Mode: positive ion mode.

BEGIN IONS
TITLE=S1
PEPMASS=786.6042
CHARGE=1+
184.073 100 C5H15NO4P+
59.050 27 C3H7O+
86.097 12 C5H12N+
124.999 8 C2H6O4P+
117.091 6 C6H13O2+
END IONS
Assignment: Composition C44H85NO8P+; not identified further. Class: Glycerophospholipids. Confidence 0.98. RT 9.5 min.

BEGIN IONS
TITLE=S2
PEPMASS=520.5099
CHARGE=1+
264.268 100 C18H34N+
177.055 17
282.279 11 C18H36NO+
265.271 8
252.269 7 C17H34N+
82.065 7 C5H8N+
END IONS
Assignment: Head-group and chain ions give ceramide: Cer 18:1;O2/16:0, C34H67NO3, [M+H-H2O]+. RT 10.4 min.

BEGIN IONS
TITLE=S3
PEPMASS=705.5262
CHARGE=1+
59.050 100 C3H7O+
277.217 40 C18H29O2+
705.531 12 C40H74NaO8+ (precursor)
57.034 12 C3H5O+
117.091 11 C6H13O2+
87.044 11 C4H7O2+
89.060 10
129.055 9 C6H9O3+
115.076 8 C6H11O2+
276.204 8
282.909 7
191.080 7
206.955 6
68.979 6
END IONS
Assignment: Composition C40H74NaO8+; not identified further. Another ion of the same compound would help confirm this. Confidence 0.91. RT 9.7 min.

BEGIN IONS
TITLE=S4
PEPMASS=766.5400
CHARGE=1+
59.050 100 C3H7O+
117.091 18 C6H13O2+
57.034 18 C3H5O+
89.060 10
95.086 7 C7H11+
101.060 7 C5H9O2+
81.070 7 C6H9+
115.076 6 C6H11O2+
339.285 6
67.055 6 C5H7+
87.044 5 C4H7O2+
121.101 5 C9H13+
391.750 5
543.399 5
73.917 4
304.017 4
END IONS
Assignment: Composition C43H77NO8P+; not identified further. Class: Glycerophospholipids. Confidence 0.92. RT 9.5 min.

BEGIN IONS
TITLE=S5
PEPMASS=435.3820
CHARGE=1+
95.086 100 C7H11+
121.101 87 C9H13+
81.070 80 C6H9+
69.070 68 C5H9+
97.101 67 C7H13+
93.070 66 C7H9+
135.116 56 C10H15+
83.086 53 C6H11+
109.101 50 C8H13+
67.055 48 C5H7+
107.085 41 C8H11+
417.371 36 C28H49O2+
133.101 33 C10H13+
55.055 29 C4H7+
57.070 27 C4H9+
79.054 26 C6H7+
111.117 22 C8H15+
97.065 15 C6H9O+
85.101 15 C6H13+
149.132 13 C11H17+
105.070 13 C8H9+
161.132 11 C12H17+
END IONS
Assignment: Composition C28H51O3+; not identified further. Confidence 0.98. RT 9.2 min.

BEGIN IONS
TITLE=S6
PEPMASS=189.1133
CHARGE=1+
189.114 100 C10H13N4+ (precursor)
148.087 46 C8H10N3+
107.060 41 C6H7N2+
149.082 26 C7H9N4+
123.964 18
172.087 18 C10H10N3+
173.082 10 C9H9N4+
146.980 8
147.092 7 C9H11N2+
108.056 6 C5H6N3+
149.071 6
162.102 4 C9H12N3+
124.968 4
64.928 3
147.053 3
161.107 3
161.082 3 C8H9N4+
121.076 2 C7H9N2+
147.985 2
149.106 2 C9H13N2+
END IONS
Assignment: Composition C10H13N4+; not identified further. May be an in-source fragment. Confidence 1.00. RT 11.8 min.

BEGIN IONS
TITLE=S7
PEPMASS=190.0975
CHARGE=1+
190.097 100 C10H12N3O+ (precursor)
148.087 76 C8H10N3+
149.082 32
173.082 20
172.087 18 C10H10N3+
149.071 17 C8H9N2O+
107.060 15 C6H7N2+
149.023 12
108.056 11 C5H6N3+
150.066 8 C7H8N3O+
149.107 7
123.964 7
162.103 5 C9H12N3+
149.090 4
147.091 4 C9H11N2+
END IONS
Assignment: Composition C10H12N3O+; not identified further. Confidence 1.00. RT 9.3 min.

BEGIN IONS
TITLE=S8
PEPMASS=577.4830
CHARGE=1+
95.086 100 C7H11+
81.070 79 C6H9+
59.050 78 C3H7O+
109.101 57 C8H13+
67.055 51 C5H7+
97.101 45 C7H13+
69.070 44 C5H9+
83.086 37 C6H11+
559.470 33 C36H63O4+
121.101 32 C9H13+
93.070 32 C7H9+
147.117 29 C11H15+
57.070 27 C4H9+
107.085 25 C8H11+
79.054 21 C6H7+
123.117 15 C9H15+
279.233 14
71.086 14 C5H11+
577.481 13 C36H65O5+ (precursor)
55.055 13 C4H7+
119.086 12 C9H11+
105.070 12 C8H9+
END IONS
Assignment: Tentative composition C36H65O5+. Another ion of the same compound would help confirm this. Confidence 0.65. RT 9.4 min.

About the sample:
Organism: Mus musculus
Acquired on: Q Exactive
Preparation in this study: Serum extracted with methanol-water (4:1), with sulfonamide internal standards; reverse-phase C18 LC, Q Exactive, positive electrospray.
Sample: material: serum; health: healthy; extract: methanol-water (4:1); method: C18 reverse phase, positive mode, Q Exactive; strain: C57BL/6N; treatment: control (no sleep deprivation)
Dataset: ONR Primary - plasma
